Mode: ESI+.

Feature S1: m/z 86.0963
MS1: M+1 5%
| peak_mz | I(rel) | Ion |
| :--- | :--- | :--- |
| 41.0385 | 14 | C3H5+ (C2H7N lost) |
| 42.0338 | 3 | C2H4N+ (C3H8 lost) |
| 43.0541 | 16 | C3H7+ (C2H5N lost) |
| 44.0494 | 51 | C2H6N+ (C3H6 lost) |
| 53.0652 | 1 |  |
| 53.0788 | 1 |  |
| 57.0572 | 4 |  |
| 58.0650 | 2 | C3H8N+ (C2H4 lost) |
| 68.0494 | 1 |  |
| 69.0335 | 2 |  |
| 69.0698 | 17 | C5H9+ (NH3 lost) |
| 86.0963 | 100 | C5H12N+ (precursor) |
Annotation?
Ion formula C5H12N+; adduct and structure open. Possibly formed in the source. Retention time: 0.2 min. CE 50.

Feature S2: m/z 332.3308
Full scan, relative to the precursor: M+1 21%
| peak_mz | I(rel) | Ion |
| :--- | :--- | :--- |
| 58.0650 | 38 | C3H8N+ |
| 91.0541 | 100 | C7H7+ |
| 240.2684 | 25 | C16H34N+ (C7H8 lost) |
| 332.3308 | 33 | C23H42N+ (precursor) |
Which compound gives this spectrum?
Benzyl-dimethyl-tetradecylammonium, CCCCCCCCCCCCCC[N+](C)(C)Cc1ccccc1 or a close isomer (C23H42N, [M]+). Class: Benzene and substituted derivatives. Retention time: 0.2 min. CE 50.
Candidates for C23H42N [M]+, with the chance of each: Benzyl-dimethyl-tetradecylammonium, CCCCCCCCCCCCCC[N+](C)(C)Cc1ccccc1, p=97%; not listed, p=3%

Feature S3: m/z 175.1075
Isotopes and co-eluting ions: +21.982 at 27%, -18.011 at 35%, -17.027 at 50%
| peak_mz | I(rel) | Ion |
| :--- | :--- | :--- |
| 69.0451 | 40 | C3H5N2+ (C4H10O3 lost) |
| 70.0653 | 63 | C4H8N+ (C3H7NO3 lost) |
| 84.0806 | 85 | C5H10N+ (C2H5NO3 lost) |
| 112.0755 | 100 | C6H10NO+ (CH5NO2 lost) |
What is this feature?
Ion formula C7H15N2O3+; adduct and structure open. Class: Carboxylic acids and derivatives. Retention time: 0.2 min. CE 50.
Candidates for C7H14N2O3 [M+H]+, with the chance of each: N-epsilon-Formyl-L-lysine, NC(CCCCNC=O)C(=O)O, p=14%; not listed, p=86%

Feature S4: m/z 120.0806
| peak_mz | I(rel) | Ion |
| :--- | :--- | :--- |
| 42.0337 | 2 |  |
| 56.0494 | 11 | C3H6N+ (C5H4 lost) |
| 64.8891 | 1 |  |
| 74.0599 | 12 |  |
| 77.0384 | 1 |  |
| 78.9633 | 1 |  |
| 91.0542 | 7 | C7H7+ (CH3N lost) |
| 93.0697 | 9 | C7H9+ (HCN lost) |
| 95.0491 | 2 |  |
| 102.0547 | 3 |  |
| 103.0541 | 49 | C8H7+ (NH3 lost) |
| 105.0446 | 3 |  |
| 118.0642 | 1 |  |
| 120.0806 | 100 | C8H10N+ (precursor) |
What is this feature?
Ion formula C8H10N+; adduct and structure open. Possibly formed in the source. Retention time: 0.2 min. CE 50.

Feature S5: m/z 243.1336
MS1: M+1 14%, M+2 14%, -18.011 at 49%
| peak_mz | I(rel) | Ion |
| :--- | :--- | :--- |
| 70.0650 | 24 | C4H8N+ (C7H11NO4 lost) |
| 70.9554 | 14 |  |
| 71.9917 | 17 |  |
| 84.0445 | 33 | C4H6NO+ (C7H13NO3 lost) |
| 84.0807 | 47 | C5H10N+ (C6H9NO4 lost) |
| 86.0962 | 26 | C5H12N+ (C6H7NO4 lost) |
| 98.0602 | 47 | C5H8NO+ (C6H11NO3 lost) |
| 98.0961 | 100 | C6H12N+ (C5H7NO4 lost) |
| 119.0707 | 13 | C5H11O3+ (C6H8N2O lost) |
| 164.1993 | 13 |  |
What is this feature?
Ion formula C11H19N2O4+; adduct and structure open. Retention time: 0.2 min. CE 50.

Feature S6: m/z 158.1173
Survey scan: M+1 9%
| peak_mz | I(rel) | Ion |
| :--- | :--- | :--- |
| 56.0495 | 29 | C3H6N+ (C5H10O2 lost) |
| 69.0698 | 14 | C5H9+ (C3H7NO2 lost) |
| 112.0753 | 11 | C6H10NO+ (C2H6O lost) |
| 112.1118 | 100 | C7H14N+ (CH2O2 lost) |
| 131.9677 | 11 |  |
| 135.1233 | 9 |  |
| 158.1176 | 18 | C8H16NO2+ (precursor) |
Best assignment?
Ion C8H16NO2+, likely [M+H]+ of C8H15NO2; structure open. Class: Carboxylic acids and derivatives. Retention time: 0.2 min. CE 50.
Candidates for C8H15NO2 [M+H]+, with the chance of each: 2-(ethenylamino)-4-methylpentanoic acid, C=CNC(CC(C)C)C(=O)O, p=15%; 2-methyl-4-(2-methylpropyl)-1,3-oxazolidin-5-one, CC(C)CC1NC(C)OC1=O, p=9%; 2-(pentylideneamino)propanoic acid, CCCCC=NC(C)C(=O)O, p=6%; C=CNC(C(=O)O)C(C)CC (in silico), p=5%; not listed, p=65%

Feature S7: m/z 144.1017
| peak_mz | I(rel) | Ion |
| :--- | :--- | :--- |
| 55.0543 | 11 | C4H7+ (C3H7NO2 lost) |
| 70.0651 | 43 | C4H8N+ (C3H6O2 lost) |
| 98.0599 | 53 | C5H8NO+ (C2H6O lost) |
| 98.0963 | 100 | C6H12N+ (CH2O2 lost) |
| 144.1023 | 17 | C7H14NO2+ (precursor) |
Annotation?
Ion formula C7H14NO2+; adduct and structure open. Retention time: 0.2 min. CE 50.

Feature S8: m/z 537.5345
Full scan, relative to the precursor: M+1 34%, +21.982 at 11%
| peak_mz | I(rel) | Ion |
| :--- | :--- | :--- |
| 63.9449 | 9 |  |
| 281.2954 | 17 | C18H37N2+ |
| 282.2787 | 100 | C18H36NO+ |
| 415.0913 | 9 |  |
Identity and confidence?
Ion formula C34H69N2O2+; adduct and structure open. Retention time: 0.3 min. CE 50.
Candidates for C34H68N2O2 [M+H]+, with the chance of each: N-[2-(hexadecanoylamino)ethyl]hexadecanamide, CCCCCCCCCCCCCCCC(=O)NCCNC(=O)CCCCCCCCCCCCCCC, p=37%; 2-hexyl-N-[2-(2-hexyldecanoylamino)ethyl]decanamide, CCCCCCCCC(CCCCCC)C(=O)NCCNC(=O)C(CCCCCC)CCCCCCCC, p=5%; not listed, p=58%

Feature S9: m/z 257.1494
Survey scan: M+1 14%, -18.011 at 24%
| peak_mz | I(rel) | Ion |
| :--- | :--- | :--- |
| 70.0650 | 36 | C4H8N+ (C8H13NO4 lost) |
| 84.0807 | 8 | C5H10N+ (C7H11NO4 lost) |
| 98.0599 | 50 | C5H8NO+ (C7H13NO3 lost) |
| 98.0963 | 100 | C6H12N+ (C6H9NO4 lost) |
| 126.0556 | 11 | C6H8NO2+ (C6H13NO2 lost) |
| 177.1264 | 8 |  |
What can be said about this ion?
Ion formula C12H21N2O4+; adduct and structure open. Class: Carboxylic acids and derivatives. Retention time: 0.3 min. CE 50.

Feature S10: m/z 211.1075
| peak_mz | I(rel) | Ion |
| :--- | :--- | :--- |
| 70.0649 | 100 | C4H8N+ (C6H7NO3 lost) |
| 72.0805 | 11 | C4H10N+ (C6H5NO3 lost) |
| 86.0965 | 30 | C5H12N+ (C5H3NO3 lost) |
| 98.0599 | 100 | C5H8NO+ (C5H7NO2 lost) |
| 111.0555 | 13 | C5H7N2O+ (C5H8O2 lost) |
| 126.0555 | 16 | C6H8NO2+ (C4H7NO lost) |
Identity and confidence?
Ion formula C10H15N2O3+; adduct and structure open. Retention time: 0.3 min. CE 50.
Candidates for C10H14N2O3 [M+H]+, with the chance of each: Cyclic-Pro-hyp, O=C1C2CC(O)CN2C(=O)C2CCCN12, p=10%; not listed, p=90%

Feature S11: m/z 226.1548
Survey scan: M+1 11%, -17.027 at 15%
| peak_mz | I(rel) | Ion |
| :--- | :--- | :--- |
| 70.0648 | 95 | C4H8N+ (C7H12N2O2 lost) |
| 84.0806 | 44 | C5H10N+ (C6H10N2O2 lost) |
| 94.0028 | 19 | C3N3O+ (C8H20O lost) |
| 125.0709 | 70 | C6H9N2O+ (C5H11NO lost) |
| 154.0730 | 28 | C7H10N2O2+• |
| 155.8910 | 17 |  |
| 181.1147 | 17 |  |
| 181.1337 | 29 | C10H17N2O+ (CH3NO lost) |
| 189.1932 | 17 |  |
| 209.1283 | 100 | C11H17N2O2+ (NH3 lost) |
| 226.1556 | 34 | C11H20N3O2+ (precursor) |
What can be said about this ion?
Ion formula C11H20N3O2+; adduct and structure open. Class: Carboxylic acids and derivatives. Retention time: 0.4 min. CE 50.

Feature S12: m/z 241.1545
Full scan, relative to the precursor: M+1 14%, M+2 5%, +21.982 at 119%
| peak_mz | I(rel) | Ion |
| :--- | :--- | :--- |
| 54.9777 | 30 |  |
| 70.0650 | 53 | C4H8N+ (C8H13NO3 lost) |
| 72.0807 | 100 | C4H10N+ (C8H11NO3 lost) |
| 82.0648 | 30 | C5H8N+ (C7H13NO3 lost) |
| 86.0964 | 67 | C5H12N+ (C7H9NO3 lost) |
| 133.9524 | 24 |  |
| 155.2044 | 28 |  |
| 171.1458 | 28 |  |
Best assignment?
Ion formula C12H21N2O3+; adduct and structure open. Retention time: 0.4 min. CE 50.

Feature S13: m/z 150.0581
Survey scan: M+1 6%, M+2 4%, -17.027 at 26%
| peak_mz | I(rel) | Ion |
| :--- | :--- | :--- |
| 48.9097 | 9 |  |
| 56.0493 | 100 | C3H6N+ (C2H6O2S lost) |
| 61.0106 | 61 | C2H5S+ (C3H7NO2 lost) |
| 101.9423 | 8 |  |
| 102.0551 | 15 | C4H8NO2+ (CH4S lost) |
| 104.0523 | 43 | C4H10NS+ (CH2O2 lost) |
| 110.9418 | 8 |  |
| 119.9438 | 9 |  |
| 133.0315 | 25 | C5H9O2S+ (NH3 lost) |
Identity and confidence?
Putatively Methionine (C5H11NO2S, [M+H]+): C(CC(N)C(=O)O)SC. (Organic acids and derivatives / Carboxylic acids and derivatives). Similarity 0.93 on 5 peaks. Retention time: 0.4 min. CE 50.

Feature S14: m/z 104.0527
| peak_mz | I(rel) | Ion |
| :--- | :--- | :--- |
| 41.9987 | 4 |  |
| 49.0165 | 5 |  |
| 56.0494 | 100 | C3H6N+ (CH4S lost) |
| 57.0335 | 6 |  |
| 58.0651 | 10 | C3H8N+ (CH2S lost) |
| 61.0106 | 55 | C2H5S+ (C2H5N lost) |
| 87.0444 | 5 |  |
Best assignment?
Ion formula C4H10NS+; adduct and structure open. Possibly formed in the source. Retention time: 0.4 min. CE 50.

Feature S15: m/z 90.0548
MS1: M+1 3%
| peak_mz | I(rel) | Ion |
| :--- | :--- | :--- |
| 41.9057 | 3 |  |
| 44.0494 | 100 | C2H6N+ (CH2O2 lost) |
| 72.0810 | 5 |  |
| 90.0556 | 5 | C3H8NO2+ (precursor) |
Best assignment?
Ion formula C3H8NO2+; adduct and structure open. Retention time: 0.4 min. CE 50.
Candidates for C3H7NO2 [M+H]+, with the chance of each: Alanine, CC(N)C(=O)O, p=34%; not listed, p=66%

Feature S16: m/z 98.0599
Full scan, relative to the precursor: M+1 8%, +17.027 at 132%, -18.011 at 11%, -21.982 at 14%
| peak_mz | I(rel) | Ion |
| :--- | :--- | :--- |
| 40.0249 | 13 |  |
| 51.9213 | 11 |  |
| 70.0650 | 100 | C4H8N+ (CO lost) |
| 98.0601 | 19 | C5H8NO+ (precursor) |
Which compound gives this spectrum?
Ion formula C5H8NO+; adduct and structure open. Possibly formed in the source. Retention time: 0.4 min. CE 50.

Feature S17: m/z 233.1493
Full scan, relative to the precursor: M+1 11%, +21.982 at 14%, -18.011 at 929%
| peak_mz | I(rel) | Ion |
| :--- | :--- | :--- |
| 56.0495 | 74 | C3H6N+ (C7H15NO4 lost) |
| 63.0581 | 46 |  |
| 74.0601 | 98 | C3H8NO+ (C7H13NO3 lost) |
| 86.0965 | 100 | C5H12N+ (C5H9NO4 lost) |
| 112.1372 | 48 |  |
| 130.0023 | 52 |  |
Which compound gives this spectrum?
Ion C10H21N2O4+, likely [M+H]+ of C10H20N2O4; structure open. Class: Carboxylic acids and derivatives. Retention time: 0.5 min. CE 50.
Candidates for C10H20N2O4 [M+H]+, with the chance of each: Threonylleucine, CC(C)CC(NC(=O)C(N)C(C)O)C(=O)O, p=11%; Thr-Ile, CCC(C)C(NC(=O)C(N)C(C)O)C(=O)O, p=5%; not listed, p=84%

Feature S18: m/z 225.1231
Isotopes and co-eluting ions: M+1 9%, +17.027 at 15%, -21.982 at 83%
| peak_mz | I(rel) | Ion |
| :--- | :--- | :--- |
| 84.0446 | 100 | C4H6NO+ (C7H11NO2 lost) |
| 86.0965 | 45 | C5H12N+ (C6H5NO3 lost) |
| 98.0599 | 45 | C5H8NO+ (C6H9NO2 lost) |
| 111.0556 | 32 | C5H7N2O+ (C6H10O2 lost) |
| 162.1406 | 26 |  |
Annotation?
Ion formula C11H17N2O3+; adduct and structure open. Retention time: 0.5 min. CE 50.

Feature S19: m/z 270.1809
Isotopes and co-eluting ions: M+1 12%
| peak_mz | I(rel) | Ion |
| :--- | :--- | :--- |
| 84.0808 | 88 | C5H10N+ (C8H14N2O3 lost) |
| 86.0965 | 63 | C5H12N+ (C8H12N2O3 lost) |
| 101.1049 | 23 |  |
| 112.0758 | 90 | C6H10NO+ (C7H14N2O2 lost) |
| 113.0346 | 28 | C4H5N2O2+ (C9H19NO lost) |
| 113.1071 | 46 | C6H13N2+ (C7H11NO3 lost) |
| 141.1029 | 42 | C7H13N2O+ (C6H11NO2 lost) |
| 211.1442 | 35 | C11H19N2O2+ (C2H5NO lost) |
| 225.1600 | 100 | C12H21N2O2+ (CH3NO lost) |
| 255.8407 | 27 |  |
Identity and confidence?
Ion formula C13H24N3O3+; adduct and structure open. Class: Carboxylic acids and derivatives. Retention time: 0.5 min. CE 50.

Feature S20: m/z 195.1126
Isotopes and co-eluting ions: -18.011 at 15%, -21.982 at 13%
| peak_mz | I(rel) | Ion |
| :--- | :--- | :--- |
| 56.9322 | 15 |  |
| 70.0652 | 100 | C4H8N+ (C6H7NO2 lost) |
| 98.0601 | 62 | C5H8NO+ (C5H7NO lost) |
| 182.1646 | 14 |  |
| 195.1127 | 51 | C10H15N2O2+ (precursor) |
Annotation?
Ion formula C10H15N2O2+; adduct and structure open. Retention time: 0.5 min. CE 50.

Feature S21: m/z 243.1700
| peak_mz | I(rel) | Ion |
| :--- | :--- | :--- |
| 53.9712 | 17 |  |
| 70.0651 | 25 | C4H8N+ (C8H15NO3 lost) |
| 73.0343 | 22 |  |
| 84.0444 | 47 | C4H6NO+ (C8H17NO2 lost) |
| 84.0806 | 84 | C5H10N+ (C7H13NO3 lost) |
| 86.0964 | 35 | C5H12N+ (C7H11NO3 lost) |
| 98.0602 | 56 | C5H8NO+ (C7H15NO2 lost) |
| 98.0965 | 100 | C6H12N+ (C6H11NO3 lost) |
| 188.1666 | 21 |  |
| 193.1806 | 18 |  |
Identity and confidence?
Ion formula C12H23N2O3+; adduct and structure open. Retention time: 0.5 min. CE 50.

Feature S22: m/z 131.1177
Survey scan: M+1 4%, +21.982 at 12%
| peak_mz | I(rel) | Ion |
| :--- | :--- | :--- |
| 41.0385 | 22 | C3H5+ (C3H10N2O lost) |
| 46.0288 | 43 | CH4NO+ (C5H11N lost) |
| 58.0288 | 43 | C2H4NO+ (C4H11N lost) |
| 68.0942 | 17 |  |
| 69.0699 | 100 | C5H9+ (CH6N2O lost) |
| 85.0476 | 27 |  |
| 85.0841 | 25 |  |
| 86.0962 | 100 | C5H12N+ (CH3NO lost) |
| 88.0821 | 19 |  |
| 102.0078 | 17 |  |
| 103.0546 | 41 |  |
| 114.0914 | 73 | C6H12NO+ (NH3 lost) |
| 118.8417 | 18 |  |
| 131.1180 | 39 | C6H15N2O+ (precursor) |
Identity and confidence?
Ion C6H15N2O+, likely [M+H]+ of C6H14N2O; structure open. Class: Carboxylic acids and derivatives. Retention time: 0.5 min. CE 50.
Candidates for C6H14N2O [M+H]+, with the chance of each: N-(5-aminopentyl)formamide, NCCCCCNC=O, p=45%; not listed, p=55%

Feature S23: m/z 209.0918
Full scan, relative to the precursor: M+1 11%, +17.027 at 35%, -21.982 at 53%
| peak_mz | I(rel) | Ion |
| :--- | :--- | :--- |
| 69.9045 | 20 |  |
| 70.0651 | 100 | C4H8N+ (C6H5NO3 lost) |
| 84.0443 | 74 | C4H6NO+ (C6H7NO2 lost) |
| 125.0709 | 15 | C6H9N2O+ (C4H4O2 lost) |
| 181.0970 | 23 | C9H13N2O2+ (CO lost) |
What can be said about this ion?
Ion formula C10H13N2O3+; adduct and structure open. Class: Carboxylic acids and derivatives. Retention time: 0.6 min. CE 50.
Candidates, with the chance of each: 1,7-diazatricyclo[7.3.0.03,7]dodecane-2,6,8-trione, O=C1C2CCC(=O)N2C(=O)C2CCCN12 as [M+H]+, p=21%; Cyclo(Pro-Glu), O=C(O)CCC1NC(=O)C2CCCN2C1=O as [M+H-H2O]+, p=10%; PyroGlu-Pro, O=C1CCC(C(=O)N2CCCC2C(=O)O)N1 as [M+H-H2O]+, p=6%; not listed, p=63%

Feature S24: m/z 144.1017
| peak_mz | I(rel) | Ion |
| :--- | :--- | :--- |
| 70.0651 | 31 | C4H8N+ (C3H6O2 lost) |
| 98.0598 | 53 | C5H8NO+ (C2H6O lost) |
| 98.0963 | 100 | C6H12N+ (CH2O2 lost) |
| 110.9196 | 9 |  |
| 144.1015 | 17 | C7H14NO2+ (precursor) |
Which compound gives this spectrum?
Ion formula C7H14NO2+; adduct and structure open. Retention time: 0.6 min. CE 50.

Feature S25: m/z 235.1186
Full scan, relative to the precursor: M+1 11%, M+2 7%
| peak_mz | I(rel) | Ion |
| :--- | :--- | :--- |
| 70.0650 | 31 | C4H8N+ (C7H7N3O2 lost) |
| 82.0525 | 16 |  |
| 110.0713 | 100 | C5H8N3+ (C6H7NO2 lost) |
| 150.9047 | 10 |  |
| 162.1031 | 15 | C9H12N3+ (C2H3NO2 lost) |
| 169.1821 | 9 |  |
| 217.1040 | 11 |  |
| 235.1185 | 73 | C11H15N4O2+ (precursor) |
Which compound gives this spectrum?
[M+H]+, C11H14N4O2, O=C1NC(Cc2cnc[nH]2)C(=O)N2CCCC12, Cyclo(his-pro) [level 2]. (Organic acids and derivatives > Carboxylic acids and derivatives). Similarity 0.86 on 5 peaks. Retention time: 0.6 min. CE 50.

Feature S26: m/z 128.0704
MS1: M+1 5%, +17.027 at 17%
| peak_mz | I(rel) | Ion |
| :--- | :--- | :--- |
| 55.0542 | 40 | C4H7+ (C2H3NO2 lost) |
| 70.0650 | 42 | C4H8N+ (C2H2O2 lost) |
| 82.0648 | 100 | C5H8N+ (CH2O2 lost) |
| 100.0759 | 64 | C5H10NO+ (CO lost) |
| 123.9894 | 16 |  |
| 128.0708 | 67 | C6H10NO2+ (precursor) |
Which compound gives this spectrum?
Ion C6H10NO2+, likely [M+H]+ of C6H9NO2; structure open. Retention time: 0.6 min. CE 50.

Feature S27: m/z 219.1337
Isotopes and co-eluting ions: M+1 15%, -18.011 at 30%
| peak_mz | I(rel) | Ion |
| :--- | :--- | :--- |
| 60.0443 | 78 | C2H6NO+ (C7H13NO3 lost) |
| 72.0809 | 39 | C4H10N+ (C5H9NO4 lost) |
| 74.0601 | 100 | C3H8NO+ (C6H11NO3 lost) |
| 84.9288 | 39 |  |
| 86.0963 | 64 | C5H12N+ (C4H7NO4 lost) |
| 90.9500 | 39 |  |
| 93.9374 | 34 |  |
| 105.0961 | 39 |  |
| 137.9202 | 36 |  |
What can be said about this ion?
Ion formula C9H19N2O4+; adduct and structure open. Class: Carboxylic acids and derivatives. Retention time: 0.6 min. CE 50.
Candidates for C9H18N2O4 [M+H]+, with the chance of each: valylthreonine, CC(C)C(N)C(=O)NC(C(=O)O)C(C)O, p=11%; Serylleucine, CC(C)CC(NC(=O)C(N)CO)C(=O)O, p=6%; not listed, p=83%

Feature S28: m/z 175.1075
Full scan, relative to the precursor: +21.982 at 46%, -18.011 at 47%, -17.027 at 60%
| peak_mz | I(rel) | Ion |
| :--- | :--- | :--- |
| 40.0523 | 54 |  |
| 70.0652 | 88 | C4H8N+ (C3H7NO3 lost) |
| 73.0730 | 56 |  |
| 84.0806 | 94 | C5H10N+ (C2H5NO3 lost) |
| 112.0760 | 100 | C6H10NO+ (CH5NO2 lost) |
What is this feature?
Ion C7H15N2O3+, likely [M+H]+ of C7H14N2O3; structure open. Class: Carboxylic acids and derivatives. Retention time: 0.7 min. CE 50.
Candidates for C7H14N2O3 [M+H]+, with the chance of each: N-epsilon-Formyl-L-lysine, NC(CCCCNC=O)C(=O)O, p=25%; 2,5-diamino-6-oxoheptanoic acid, CC(=O)C(N)CCC(N)C(=O)O, p=3%; not listed, p=72%

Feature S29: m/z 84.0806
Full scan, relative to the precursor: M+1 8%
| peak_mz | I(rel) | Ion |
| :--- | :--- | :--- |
| 41.0386 | 7 | C3H5+ (C2H5N lost) |
| 42.0338 | 7 | C2H4N+ (C3H6 lost) |
| 55.0542 | 5 | C4H7+ (CH3N lost) |
| 56.0494 | 35 | C3H6N+ (C2H4 lost) |
| 84.0807 | 100 | C5H10N+ (precursor) |
Annotation?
Ion formula C5H10N+; adduct and structure open. Retention time: 0.7 min. CE 50.
Candidates for C5H9N [M+H]+, with the chance of each: 1-Piperideine, C1=NCCCC1, p=5%; Pentanenitrile, CCCCC#N, p=5%; not listed, p=90%

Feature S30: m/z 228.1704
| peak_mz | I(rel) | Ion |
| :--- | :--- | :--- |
| 63.0424 | 32 |  |
| 70.0651 | 33 | C4H8N+ (C7H14N2O2 lost) |
| 72.0807 | 55 | C4H10N+ (C7H12N2O2 lost) |
| 84.0806 | 96 | C5H10N+ (C6H12N2O2 lost) |
| 99.0916 | 33 | C5H11N2+ (C6H11NO2 lost) |
| 127.0868 | 75 | C6H11N2O+ (C5H11NO lost) |
| 183.0831 | 34 |  |
| 183.1128 | 41 | C9H15N2O2+ (C2H7N lost) |
| 183.1503 | 32 |  |
| 186.8292 | 30 |  |
| 211.1445 | 100 | C11H19N2O2+ (NH3 lost) |
Best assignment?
Ion formula C11H22N3O2+; adduct and structure open. Retention time: 0.7 min. CE 50.

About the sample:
Organism: Escherichia coli
Mass spectrometer: Thermo Orbitrap Exploris 240
This injection: strain: clinical isolate; time: 2 h; treatment: untreated growth control; material: culture supernatant; sample source: E coli bacteria medium supernatant; timepoint: 2h
Title: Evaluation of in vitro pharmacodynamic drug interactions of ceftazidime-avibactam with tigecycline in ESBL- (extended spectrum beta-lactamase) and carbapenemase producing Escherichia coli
